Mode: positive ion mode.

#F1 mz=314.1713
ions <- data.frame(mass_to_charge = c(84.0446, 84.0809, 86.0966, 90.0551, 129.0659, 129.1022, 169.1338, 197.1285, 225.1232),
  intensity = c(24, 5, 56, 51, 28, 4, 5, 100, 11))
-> The ion is C14H24N3O5+. Confidence 1.00. Retention time: 3.3 min.
Peaks: 84.0446 = C4H6NO+; 84.0809 = C5H10N+; 86.0966 = C5H12N+; 90.0551 = C3H8NO2+; 129.0659 = C5H9N2O2+ (C9H15NO3 lost); 129.1022 = C6H13N2O+ (C8H11NO4 lost); 169.1338 = C9H17N2O+ (C5H7NO4 lost); 197.1285 = C10H17N2O2+ (C4H7NO3 lost); 225.1232 = C11H17N2O3+ (C3H7NO2 lost)

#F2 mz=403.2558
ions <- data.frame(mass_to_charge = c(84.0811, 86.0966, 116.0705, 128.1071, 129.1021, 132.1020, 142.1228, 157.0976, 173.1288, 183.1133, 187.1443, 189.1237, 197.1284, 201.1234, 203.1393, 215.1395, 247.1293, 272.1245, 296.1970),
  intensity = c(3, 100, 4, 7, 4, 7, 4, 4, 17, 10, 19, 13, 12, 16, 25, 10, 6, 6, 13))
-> Ion C18H35N4O6+, likely [M+H]+ of C18H34N4O6; structure open. Likely class: Polypeptides. Confidence 0.99. Retention time: 3.2 min.
Peaks: 86.0966 = C5H12N+; 128.1071 = C7H14NO+; 132.1020 = C6H14NO2+; 142.1228 = C8H16NO+; 173.1288 = C8H17N2O2+; 183.1133 = C9H15N2O2+; 187.1443 = C9H19N2O2+; 189.1237 = C8H17N2O3+; 197.1284 = C10H17N2O2+; 201.1234 = C9H17N2O3+; 203.1393 = C9H19N2O3+; 215.1395 = C10H19N2O3+ (C8H16N2O3 lost); 247.1293 = C10H19N2O5+ (C8H16N2O lost); 272.1245 = C11H18N3O5+ (C7H17NO lost); 296.1970 = C15H26N3O3+ (C3H9NO3 lost)

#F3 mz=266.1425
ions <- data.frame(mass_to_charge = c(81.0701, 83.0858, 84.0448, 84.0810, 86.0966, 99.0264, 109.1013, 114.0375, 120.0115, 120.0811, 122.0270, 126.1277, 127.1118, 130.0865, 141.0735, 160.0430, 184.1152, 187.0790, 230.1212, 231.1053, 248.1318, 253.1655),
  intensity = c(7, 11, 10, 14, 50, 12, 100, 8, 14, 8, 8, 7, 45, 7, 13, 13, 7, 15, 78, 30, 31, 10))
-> Ion C11H24NO4S+, likely [M+H]+ of C11H23NO4S; structure open. Likely class: Carboxylic acids and derivatives. Confidence 0.99. Retention time: 3.2 min.
Peaks: 81.0701 = C6H9+ (C5H15NO4S lost); 83.0858 = C6H11+ (C5H13NO4S lost); 84.0448 = C4H6NO+ (C7H18O3S lost); 84.0810 = C5H10N+ (C6H14O4S lost); 86.0966 = C5H12N+ (C6H12O4S lost); 99.0264 = C5H7S+ (C6H17NO4 lost); 109.1013 = C8H13+ (C3H11NO4S lost); 114.0375 = C5H8NS+ (C6H16O4 lost); 120.0115 = C3H6NO2S+ (C8H18O2 lost); 120.0811 = C8H10N+ (C3H14O4S lost); 122.0270 = C3H8NO2S+ (C8H16O2 lost); 126.1277 = C8H16N+ (C3H8O4S lost); 127.1118 = C8H15O+ (C3H9NO3S lost); 130.0865 = C6H12NO2+ (C5H12O2S lost); 141.0735 = C8H13S+ (C3H11NO4 lost); 184.1152 = C10H18NS+ (CH6O4 lost); 187.0790 = C9H15O2S+ (C2H9NO2 lost); 230.1212 = C11H20NO2S+ (2 H2O lost); 231.1053 = C11H19O3S+ (H2O + NH3 lost); 248.1318 = C11H22NO3S+ (H2O lost)

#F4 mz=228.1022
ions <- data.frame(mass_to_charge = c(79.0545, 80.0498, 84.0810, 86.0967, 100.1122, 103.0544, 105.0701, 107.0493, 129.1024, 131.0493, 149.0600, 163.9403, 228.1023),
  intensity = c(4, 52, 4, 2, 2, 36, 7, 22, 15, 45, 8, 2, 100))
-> Ion C14H14NO2+, likely [M]+ of C14H14NO2; structure open. Confidence 0.96. Retention time: 3.2 min.
Peaks: 79.0545 = C6H7+ (C8H7NO2 lost); 80.0498 = C5H6N+ (C9H8O2 lost); 103.0544 = C8H7+ (C6H7NO2 lost); 105.0701 = C8H9+ (C6H5NO2 lost); 107.0493 = C7H7O+ (C7H7NO lost); 131.0493 = C9H7O+ (C5H7NO lost); 149.0600 = C9H9O2+ (C5H5N lost); 228.1023 = C14H14NO2+ precursor
Ranked candidates for C14H14NO2 [M]+: 0.22 O=C(O)C(Cc1ccccc1)[n+]1ccccc1 (in silico); 0.78 other

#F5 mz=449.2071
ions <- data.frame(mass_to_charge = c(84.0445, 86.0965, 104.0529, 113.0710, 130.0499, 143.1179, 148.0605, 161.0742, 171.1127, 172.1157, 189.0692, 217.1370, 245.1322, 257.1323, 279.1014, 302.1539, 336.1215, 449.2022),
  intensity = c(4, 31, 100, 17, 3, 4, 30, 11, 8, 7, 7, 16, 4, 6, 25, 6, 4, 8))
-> Ion C18H33N4O7S+, likely [M+H]+ of C18H32N4O7S; structure open. Confidence 1.00. Retention time: 3.2 min.
Peaks: 86.0965 = C5H12N+; 104.0529 = C4H10NS+; 113.0710 = C5H9N2O+; 143.1179 = C7H15N2O+; 148.0605 = C5H10NO4+; 161.0742 = C6H13N2OS+; 171.1127 = C8H15N2O2+; 172.1157 = C9H18NS+; 217.1370 = C10H21N2OS+; 257.1323 = C12H21N2O2S+ (C6H12N2O5 lost); 279.1014 = C10H19N2O5S+ (C8H14N2O2 lost); 302.1539 = C13H24N3O3S+ (C5H9NO4 lost); 449.2022 = C18H33N4O7S+ precursor

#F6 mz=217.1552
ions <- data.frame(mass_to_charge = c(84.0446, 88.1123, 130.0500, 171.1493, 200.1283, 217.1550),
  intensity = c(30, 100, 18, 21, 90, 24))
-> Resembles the [M+H]+ spectrum of Theanine (CCNC(=O)CCC(N)C(=O)O, m/z 175.1077); the precursor differs by +C3H6. Ion C10H21N2O3+, neutral C10H20N2O3. The scaffold is a hypothesis. Retention time: 3.1 min.
Peaks: 84.0446 = C4H6NO+ (C6H15NO2 lost); 88.1123 = C5H14N+ (C5H7NO3 lost); 130.0500 = C5H8NO3+ (C5H13N lost); 171.1493 = C9H19N2O+ (CH2O2 lost); 200.1283 = C10H18NO3+ (NH3 lost); 217.1550 = C10H21N2O3+ precursor

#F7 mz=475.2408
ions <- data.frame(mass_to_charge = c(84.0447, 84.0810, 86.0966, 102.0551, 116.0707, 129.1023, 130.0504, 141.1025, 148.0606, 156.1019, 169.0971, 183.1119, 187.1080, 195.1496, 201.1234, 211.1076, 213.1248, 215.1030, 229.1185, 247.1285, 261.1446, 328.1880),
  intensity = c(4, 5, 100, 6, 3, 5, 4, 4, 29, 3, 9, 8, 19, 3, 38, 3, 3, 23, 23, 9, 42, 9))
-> Ion C20H35N4O9+, likely [M+H]+ of C20H34N4O9; structure open. Likely class: Polypeptides. Confidence 0.98. Retention time: 3.2 min.
Peaks: 84.0810 = C5H10N+; 86.0966 = C5H12N+; 102.0551 = C4H8NO2+; 129.1023 = C6H13N2O+; 130.0504 = C5H8NO3+; 148.0606 = C5H10NO4+; 169.0971 = C8H13N2O2+; 187.1080 = C8H15N2O3+; 201.1234 = C9H17N2O3+; 215.1030 = C9H15N2O4+; 229.1185 = C10H17N2O4+; 247.1285 = C10H19N2O5+; 261.1446 = C11H21N2O5+; 328.1880 = C15H26N3O5+ (C5H9NO4 lost)

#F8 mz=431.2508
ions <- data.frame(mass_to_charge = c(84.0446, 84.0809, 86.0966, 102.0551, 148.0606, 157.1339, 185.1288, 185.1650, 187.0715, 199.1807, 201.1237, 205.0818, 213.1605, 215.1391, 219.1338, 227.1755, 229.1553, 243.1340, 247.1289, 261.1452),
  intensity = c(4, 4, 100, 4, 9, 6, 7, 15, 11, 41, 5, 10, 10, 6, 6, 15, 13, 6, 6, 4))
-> Ion C19H35N4O7+, likely [M+H]+ of C19H34N4O7; structure open. Confidence 0.96. Retention time: 3.1 min.
Peaks: 86.0966 = C5H12N+; 148.0606 = C5H10NO4+; 157.1339 = C8H17N2O+; 185.1288 = C9H17N2O2+; 185.1650 = C10H21N2O+; 187.0715 = C7H11N2O4+; 199.1807 = C11H23N2O+; 201.1237 = C9H17N2O3+; 205.0818 = C7H13N2O5+; 213.1605 = C11H21N2O2+; 215.1391 = C10H19N2O3+; 219.1338 = C9H19N2O4+; 227.1755 = C12H23N2O2+; 229.1553 = C11H21N2O3+; 243.1340 = C11H19N2O4+ (C8H16N2O3 lost); 247.1289 = C10H19N2O5+ (C9H16N2O2 lost)

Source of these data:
Species named by the depositors: Coral
Instrument: Q Exactive
Study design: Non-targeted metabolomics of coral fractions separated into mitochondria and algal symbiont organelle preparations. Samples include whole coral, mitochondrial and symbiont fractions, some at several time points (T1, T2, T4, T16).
Dataset: Coral Organelles
